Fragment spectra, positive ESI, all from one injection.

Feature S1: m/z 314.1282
116.048(72%) [C8H6N+ (C12H10N2O lost)]|117.054(30%)|142.053(37%)|143.059(34%) [C9H7N2+ (C11H9NO lost)]|243.089(29%) [C17H11N2+ (C3H5NO lost)]|270.101(94%) [C18H12N3+ (C2H4O lost)]|271.103(39%)|298.096(100%) [C19H12N3O+ (CH4 lost)]|299.102(73%)|312.111(63%)
Result: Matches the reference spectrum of Angustine. Formula C20H15N3O, ion [M+H]+, structure C=Cc1cncc2c(=O)n3c(cc12)-c1[nH]c2ccccc2c1CC3.

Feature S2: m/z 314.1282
116.048(2%) [C8H6N+ (C12H10N2O lost)]|171.054(3%) [C10H7N2O+ (C10H9N lost)]|270.102(3%) [C18H12N3+ (C2H4O lost)]|271.108(2%)|286.210(3%)|298.097(5%) [C19H12N3O+ (CH4 lost)]|299.104(22%)|300.107(7%)|312.111(6%)|314.127(100%) [C20H16N3O+ (precursor)]
Result: Ion C20H16N3O+, likely [M+H]+ of C20H15N3O; structure open. Class: Indoles and derivatives. Confidence 0.98.
Structure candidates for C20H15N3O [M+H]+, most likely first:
- Angustine, C=Cc1cncc2c(=O)n3c(cc12)-c1[nH]c2ccccc2c1CC3 (0.44)
- O=c1c2cncc3c2c(c2n1CCc1c-2[nH]c2ccccc12)CC3 (in silico) (0.05)
- other (0.51)

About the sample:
Material: pure compound standard: Angustine
Method: LC-ESI-QTOF positive mode, C18, MS/MS 30/50/70 eV
Extract: methanol
Run type: standard
Dataset: MetaboLights MTBLS142 - GNPS Collected tandem mass spectrometry data on monoterpene indole alkaloids from natural product chemistry research
